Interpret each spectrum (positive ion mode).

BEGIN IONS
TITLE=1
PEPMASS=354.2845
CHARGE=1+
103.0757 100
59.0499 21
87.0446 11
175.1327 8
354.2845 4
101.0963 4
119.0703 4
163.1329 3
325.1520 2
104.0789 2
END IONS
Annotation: C17H40NO6+; most likely C17H36O6 as [M+NH4]+. No structure assigned. Likely class: Organooxygen compounds. Retention time: 15.2 min.
Chance of each structure for C17H36O6 [M+NH4]+: CCCCOCCOCCOCOCCOCCOCCCC 0.42; something else 0.58
Peaks: 59.0499: C3H7O+; 87.0446: C4H7O2+; 103.0757: C5H11O2+; 175.1327: C9H19O3+; 354.2845: precursor

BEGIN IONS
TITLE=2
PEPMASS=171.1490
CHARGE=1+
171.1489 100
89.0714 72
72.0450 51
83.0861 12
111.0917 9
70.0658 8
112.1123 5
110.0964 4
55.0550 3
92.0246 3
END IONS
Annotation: C9H19N2O+; most likely C9H18N2O as [M+H]+. No structure assigned. Retention time: 15.2 min.
Chance of each structure for C9H18N2O [M+H]+: 3-Cyclohexyl-1,1-dimethylurea, CN(C)C(=O)NC1CCCCC1 0.28; something else 0.72
Peaks: 55.0550: C4H7+; 70.0658: C4H8N+; 72.0450: C3H6NO+ (loss of C6H13N); 83.0861: C6H11+ (loss of C3H8N2O); 89.0714: C3H9N2O+ (loss of C6H10); 110.0964: C7H12N+ (loss of C2H7NO); 111.0917: C6H11N2+ (loss of C3H8O); 112.1123: C7H14N+ (loss of C2H5NO); 171.1489: precursor

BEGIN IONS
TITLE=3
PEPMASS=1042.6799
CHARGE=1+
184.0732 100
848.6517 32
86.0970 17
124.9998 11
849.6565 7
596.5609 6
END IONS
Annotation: Not annotated. Retention time: 15.2 min.

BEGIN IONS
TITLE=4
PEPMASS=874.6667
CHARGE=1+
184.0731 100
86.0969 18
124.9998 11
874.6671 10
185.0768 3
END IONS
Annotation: [M+H]+ of PC O-44:7, C52H92NO7P (rule-based lipid annotation). Retention time: 15.2 min.
Peaks: 86.0969: C5H12N+; 124.9998: C2H6O4P+; 184.0731: C5H15NO4P+; 874.6671: precursor

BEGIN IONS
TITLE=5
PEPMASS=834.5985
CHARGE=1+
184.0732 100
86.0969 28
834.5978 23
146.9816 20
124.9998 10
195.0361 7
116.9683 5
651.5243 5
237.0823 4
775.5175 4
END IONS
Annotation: Lipid PC 40:6 (C48H84NO8P, [M+H]+); chains and positions are not fixed. Retention time: 15.2 min.
Peaks: 86.0969: C5H12N+; 124.9998: C2H6O4P+; 184.0732: C5H15NO4P+; 834.5978: precursor

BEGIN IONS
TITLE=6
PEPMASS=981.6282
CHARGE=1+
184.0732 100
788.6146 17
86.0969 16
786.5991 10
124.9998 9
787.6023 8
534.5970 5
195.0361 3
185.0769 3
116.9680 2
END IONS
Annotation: Not annotated. Retention time: 15.2 min.

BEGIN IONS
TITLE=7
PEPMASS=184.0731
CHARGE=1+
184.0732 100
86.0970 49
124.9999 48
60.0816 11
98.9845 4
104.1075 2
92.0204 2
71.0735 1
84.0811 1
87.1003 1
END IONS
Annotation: Ion formula C5H15NO4P+; adduct and structure open. Retention time: 15.3 min.
Peaks: 60.0816: C3H10N+; 86.0970: C5H12N+ (loss of H3PO4); 98.9845: H4O4P+ (loss of C5H11N); 104.1075: C5H14NO+ (loss of HPO3); 124.9999: C2H6O4P+ (loss of C3H9N); 184.0732: precursor

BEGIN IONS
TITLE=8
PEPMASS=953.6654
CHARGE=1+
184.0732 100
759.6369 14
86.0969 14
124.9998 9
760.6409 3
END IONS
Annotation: Unassigned. Retention time: 15.4 min.

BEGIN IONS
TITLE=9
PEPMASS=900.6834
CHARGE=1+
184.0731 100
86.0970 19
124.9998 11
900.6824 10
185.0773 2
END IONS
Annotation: Ion formula C54H95NO7P+; adduct and structure open. Likely class: Glycerophospholipids. Retention time: 15.4 min.
Peaks: 86.0970: C5H12N+; 124.9998: C2H6O4P+; 184.0731: C5H15NO4P+; 900.6824: precursor

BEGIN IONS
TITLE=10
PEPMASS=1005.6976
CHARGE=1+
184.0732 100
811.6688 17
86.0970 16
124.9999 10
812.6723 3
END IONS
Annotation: Unknown. Retention time: 15.4 min.

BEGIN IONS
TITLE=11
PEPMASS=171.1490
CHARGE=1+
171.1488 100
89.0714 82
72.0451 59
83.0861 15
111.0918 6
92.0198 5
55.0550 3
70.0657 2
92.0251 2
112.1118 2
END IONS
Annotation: C9H19N2O+; most likely C9H18N2O as [M+H]+. No structure assigned. Retention time: 15.4 min.
Chance of each structure for C9H18N2O [M+H]+: 3-Cyclohexyl-1,1-dimethylurea, CN(C)C(=O)NC1CCCCC1 0.28; something else 0.72
Peaks: 72.0451: C3H6NO+ (loss of C6H13N); 83.0861: C6H11+ (loss of C3H8N2O); 89.0714: C3H9N2O+ (loss of C6H10); 111.0918: C6H11N2+ (loss of C3H8O); 171.1488: precursor

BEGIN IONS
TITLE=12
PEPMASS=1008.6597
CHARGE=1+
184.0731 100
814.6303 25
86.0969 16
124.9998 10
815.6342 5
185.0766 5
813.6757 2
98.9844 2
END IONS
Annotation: Not annotated. Retention time: 15.4 min.

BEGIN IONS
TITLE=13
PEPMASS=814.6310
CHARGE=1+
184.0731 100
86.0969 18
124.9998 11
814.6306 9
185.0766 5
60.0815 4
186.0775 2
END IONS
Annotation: [M+H]+ of PC 38:2, C46H88NO8P (rule-based lipid annotation). Only the total of carbons and double bonds is known. Possibly an in-source product of scan 12. Retention time: 15.5 min.
Peaks: 86.0969: C5H12N+; 124.9998: C2H6O4P+; 184.0731: C5H15NO4P+; 814.6306: precursor

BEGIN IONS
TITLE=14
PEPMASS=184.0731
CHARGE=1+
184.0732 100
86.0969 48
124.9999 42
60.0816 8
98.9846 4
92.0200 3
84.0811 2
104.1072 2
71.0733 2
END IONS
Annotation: Ion formula C5H15NO4P+; adduct and structure open. Possibly formed in the source. Retention time: 15.5 min.
Peaks: 60.0816: C3H10N+; 84.0811: C5H10N+ (loss of H5O4P); 86.0969: C5H12N+ (loss of H3PO4); 98.9846: H4O4P+ (loss of C5H11N); 104.1072: C5H14NO+ (loss of HPO3); 124.9999: C2H6O4P+ (loss of C3H9N); 184.0732: precursor

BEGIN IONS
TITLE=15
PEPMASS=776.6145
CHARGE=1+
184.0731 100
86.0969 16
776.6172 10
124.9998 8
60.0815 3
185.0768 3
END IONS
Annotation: [M+H]+ of PC 35:0, C43H86NO8P (rule-based lipid annotation). Only the total of carbons and double bonds is known. Retention time: 15.5 min.
Peaks: 86.0969: C5H12N+; 124.9998: C2H6O4P+; 184.0731: C5H15NO4P+; 776.6172: precursor

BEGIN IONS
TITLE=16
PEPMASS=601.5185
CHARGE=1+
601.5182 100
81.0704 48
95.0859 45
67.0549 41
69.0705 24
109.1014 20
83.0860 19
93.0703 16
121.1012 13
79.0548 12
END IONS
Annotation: C39H69O4+; most likely C39H70O5 as [M+H-H2O]+. No structure assigned. Likely class: Glycerolipids. Retention time: 15.5 min.
Peaks: 67.0549: C5H7+; 69.0705: C5H9+; 79.0548: C6H7+; 81.0704: C6H9+; 83.0860: C6H11+; 93.0703: C7H9+; 95.0859: C7H11+; 109.1014: C8H13+; 121.1012: C9H13+; 601.5182: precursor

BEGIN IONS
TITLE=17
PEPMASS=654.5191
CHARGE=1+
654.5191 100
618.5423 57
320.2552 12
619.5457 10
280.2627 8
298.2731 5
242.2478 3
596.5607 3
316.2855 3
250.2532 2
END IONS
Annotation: No confident match or formula. Retention time: 15.5 min.

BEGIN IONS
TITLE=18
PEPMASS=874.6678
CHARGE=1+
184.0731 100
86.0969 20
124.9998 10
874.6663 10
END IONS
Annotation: ether phosphatidylcholine; PC O-44:7; C52H92NO7P; [M+H]+. Retention time: 15.5 min.
Peaks: 86.0969: C5H12N+; 124.9998: C2H6O4P+; 184.0731: C5H15NO4P+; 874.6663: precursor

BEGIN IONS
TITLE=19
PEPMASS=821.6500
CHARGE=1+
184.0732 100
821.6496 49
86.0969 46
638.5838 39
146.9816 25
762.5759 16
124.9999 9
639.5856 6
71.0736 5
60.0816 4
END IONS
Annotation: Ion formula C46H91N2NaO6P+; adduct and structure open. Likely class: Sphingolipids. Retention time: 15.6 min.
Peaks: 86.0969: C5H12N+; 146.9816: C2H5NaO4P+; 821.6496: precursor

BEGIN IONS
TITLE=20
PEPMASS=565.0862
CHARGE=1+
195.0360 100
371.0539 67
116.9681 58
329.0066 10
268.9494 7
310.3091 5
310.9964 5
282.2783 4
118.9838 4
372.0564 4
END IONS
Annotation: No confident match or formula. Retention time: 15.7 min.

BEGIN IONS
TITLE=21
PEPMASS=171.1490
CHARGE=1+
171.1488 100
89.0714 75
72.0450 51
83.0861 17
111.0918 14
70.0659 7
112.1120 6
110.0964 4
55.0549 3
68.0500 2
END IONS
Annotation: C9H19N2O+; most likely C9H18N2O as [M+H]+. No structure assigned. Retention time: 15.7 min.
Chance of each structure for C9H18N2O [M+H]+: 3-Cyclohexyl-1,1-dimethylurea, CN(C)C(=O)NC1CCCCC1 0.28; something else 0.72
Peaks: 70.0659: C4H8N+; 72.0450: C3H6NO+ (loss of C6H13N); 83.0861: C6H11+ (loss of C3H8N2O); 89.0714: C3H9N2O+ (loss of C6H10); 110.0964: C7H12N+ (loss of C2H7NO); 111.0918: C6H11N2+ (loss of C3H8O); 112.1120: C7H14N+ (loss of C2H5NO); 171.1488: precursor

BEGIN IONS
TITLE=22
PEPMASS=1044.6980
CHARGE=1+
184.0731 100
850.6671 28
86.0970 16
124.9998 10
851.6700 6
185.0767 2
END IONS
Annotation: Not annotated. Retention time: 15.7 min.

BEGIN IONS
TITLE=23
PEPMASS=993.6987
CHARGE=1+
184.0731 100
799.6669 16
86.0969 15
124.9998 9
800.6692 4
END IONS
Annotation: Not annotated. Retention time: 15.7 min.

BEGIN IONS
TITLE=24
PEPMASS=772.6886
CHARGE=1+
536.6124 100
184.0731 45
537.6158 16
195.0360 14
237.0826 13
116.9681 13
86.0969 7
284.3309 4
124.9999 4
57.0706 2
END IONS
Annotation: Unassigned. Retention time: 15.7 min.

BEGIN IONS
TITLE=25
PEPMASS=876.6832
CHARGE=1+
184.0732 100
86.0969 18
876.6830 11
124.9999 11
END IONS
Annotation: Level 3: PC O-44:6 | C52H94NO7P | [M+H]+. Only the total of carbons and double bonds is known. Retention time: 15.8 min.
Peaks: 86.0969: C5H12N+; 124.9999: C2H6O4P+; 184.0732: C5H15NO4P+; 876.6830: precursor

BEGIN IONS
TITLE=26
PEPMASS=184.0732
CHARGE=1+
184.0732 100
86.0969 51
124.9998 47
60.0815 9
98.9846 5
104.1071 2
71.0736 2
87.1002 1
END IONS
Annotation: Ion formula C5H15NO4P+; adduct and structure open. Retention time: 15.9 min.
Peaks: 60.0815: C3H10N+; 86.0969: C5H12N+ (loss of H3PO4); 98.9846: H4O4P+ (loss of C5H11N); 124.9998: C2H6O4P+ (loss of C3H9N); 184.0732: precursor

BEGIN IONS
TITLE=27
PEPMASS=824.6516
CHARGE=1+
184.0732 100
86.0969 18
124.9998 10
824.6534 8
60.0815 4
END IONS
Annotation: [M+H]+ of PC O-40:4, C48H90NO7P (rule-based lipid annotation). Retention time: 15.9 min.
Peaks: 86.0969: C5H12N+; 124.9998: C2H6O4P+; 184.0732: C5H15NO4P+; 824.6534: precursor

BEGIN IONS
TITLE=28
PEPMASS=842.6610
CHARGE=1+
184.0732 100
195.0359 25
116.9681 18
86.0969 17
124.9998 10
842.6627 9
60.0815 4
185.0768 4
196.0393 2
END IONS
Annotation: phosphatidylcholine; PC 40:2; C48H92NO8P; [M+H]+. Retention time: 15.9 min.
Peaks: 86.0969: C5H12N+; 124.9998: C2H6O4P+; 184.0732: C5H15NO4P+; 842.6627: precursor

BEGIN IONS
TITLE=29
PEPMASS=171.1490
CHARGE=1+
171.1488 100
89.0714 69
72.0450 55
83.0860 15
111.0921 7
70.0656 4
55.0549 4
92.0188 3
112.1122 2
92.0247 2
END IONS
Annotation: C9H19N2O+; most likely C9H18N2O as [M+H]+. No structure assigned. Retention time: 16.0 min.
Chance of each structure for C9H18N2O [M+H]+: 3-Cyclohexyl-1,1-dimethylurea, CN(C)C(=O)NC1CCCCC1 0.28; something else 0.72
Peaks: 55.0549: C4H7+; 70.0656: C4H8N+; 72.0450: C3H6NO+ (loss of C6H13N); 83.0860: C6H11+ (loss of C3H8N2O); 89.0714: C3H9N2O+ (loss of C6H10); 111.0921: C6H11N2+ (loss of C3H8O); 171.1488: precursor

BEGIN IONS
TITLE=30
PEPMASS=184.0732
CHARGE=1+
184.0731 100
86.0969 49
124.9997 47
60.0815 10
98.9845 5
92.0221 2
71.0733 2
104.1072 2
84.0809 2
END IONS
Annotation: Ion formula C5H15NO4P+; adduct and structure open. Retention time: 16.0 min.
Peaks: 60.0815: C3H10N+; 86.0969: C5H12N+ (loss of H3PO4); 98.9845: H4O4P+ (loss of C5H11N); 124.9997: C2H6O4P+ (loss of C3H9N); 184.0731: precursor

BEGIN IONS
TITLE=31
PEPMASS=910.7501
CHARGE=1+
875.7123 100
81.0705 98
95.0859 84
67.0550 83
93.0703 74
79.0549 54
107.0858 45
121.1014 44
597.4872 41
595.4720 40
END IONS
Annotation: Ion formula C57H100NO7+; adduct and structure open. Retention time: 16.1 min.
Peaks: 67.0550: C5H7+; 79.0549: C6H7+; 81.0705: C6H9+; 93.0703: C7H9+; 95.0859: C7H11+; 107.0858: C8H11+; 121.1014: C9H13+; 595.4720: C39H63O4+; 875.7123: C57H95O6+ (loss of H2O + NH3)

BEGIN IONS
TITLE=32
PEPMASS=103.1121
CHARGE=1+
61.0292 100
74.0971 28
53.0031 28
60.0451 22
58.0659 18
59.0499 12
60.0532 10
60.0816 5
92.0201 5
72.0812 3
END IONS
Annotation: No confident match or formula. Retention time: 16.1 min.

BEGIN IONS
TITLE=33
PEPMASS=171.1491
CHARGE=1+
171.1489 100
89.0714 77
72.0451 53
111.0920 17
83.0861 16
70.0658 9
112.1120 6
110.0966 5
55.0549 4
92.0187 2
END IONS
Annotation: C9H19N2O+; most likely C9H18N2O as [M+H]+. No structure assigned. Retention time: 16.1 min.
Chance of each structure for C9H18N2O [M+H]+: 3-Cyclohexyl-1,1-dimethylurea, CN(C)C(=O)NC1CCCCC1 0.28; something else 0.72
Peaks: 55.0549: C4H7+; 70.0658: C4H8N+; 72.0451: C3H6NO+ (loss of C6H13N); 83.0861: C6H11+ (loss of C3H8N2O); 89.0714: C3H9N2O+ (loss of C6H10); 110.0966: C7H12N+ (loss of C2H7NO); 111.0920: C6H11N2+ (loss of C3H8O); 112.1120: C7H14N+ (loss of C2H5NO); 171.1489: precursor

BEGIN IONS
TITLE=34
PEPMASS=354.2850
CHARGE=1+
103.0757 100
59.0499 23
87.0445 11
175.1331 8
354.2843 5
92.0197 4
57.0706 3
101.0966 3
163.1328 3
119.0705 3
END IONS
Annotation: C17H40NO6+; most likely C17H36O6 as [M+NH4]+. No structure assigned. Likely class: Organooxygen compounds. Retention time: 16.1 min.
Chance of each structure for C17H36O6 [M+NH4]+: CCCCOCCOCCOCOCCOCCOCCCC 0.42; something else 0.58
Peaks: 59.0499: C3H7O+; 87.0445: C4H7O2+; 103.0757: C5H11O2+; 175.1331: C9H19O3+; 354.2843: precursor

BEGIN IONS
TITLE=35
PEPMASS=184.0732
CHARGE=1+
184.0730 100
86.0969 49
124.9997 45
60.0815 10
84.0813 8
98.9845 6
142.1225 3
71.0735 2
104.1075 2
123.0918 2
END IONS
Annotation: Ion formula C5H15NO4P+; adduct and structure open. Retention time: 16.1 min.
Peaks: 60.0815: C3H10N+; 84.0813: C5H10N+ (loss of H5O4P); 86.0969: C5H12N+ (loss of H3PO4); 98.9845: H4O4P+ (loss of C5H11N); 124.9997: C2H6O4P+ (loss of C3H9N); 184.0730: precursor

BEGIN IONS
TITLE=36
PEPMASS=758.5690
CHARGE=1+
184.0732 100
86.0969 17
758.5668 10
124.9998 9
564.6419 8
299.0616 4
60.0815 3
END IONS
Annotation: Lipid: PC 34:2 (C42H80NO8P, [M+H]+). Retention time: 16.2 min.
Peaks: 86.0969: C5H12N+; 124.9998: C2H6O4P+; 184.0732: C5H15NO4P+; 758.5668: precursor

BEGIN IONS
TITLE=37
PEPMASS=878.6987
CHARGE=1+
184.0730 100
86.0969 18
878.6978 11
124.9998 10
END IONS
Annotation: ether phosphatidylcholine; PC O-44:5; C52H96NO7P; [M+H]+. Sum composition; the individual chains are not resolved. Retention time: 16.2 min.
Peaks: 86.0969: C5H12N+; 124.9998: C2H6O4P+; 184.0730: C5H15NO4P+; 878.6978: precursor

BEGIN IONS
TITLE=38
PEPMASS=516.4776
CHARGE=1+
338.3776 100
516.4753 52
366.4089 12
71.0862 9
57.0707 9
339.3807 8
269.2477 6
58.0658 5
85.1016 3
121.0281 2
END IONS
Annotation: No confident match or formula. Retention time: 16.3 min.

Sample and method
Organism or sample type: Homo sapiens
Acquired on: Q-Exactive MS
Study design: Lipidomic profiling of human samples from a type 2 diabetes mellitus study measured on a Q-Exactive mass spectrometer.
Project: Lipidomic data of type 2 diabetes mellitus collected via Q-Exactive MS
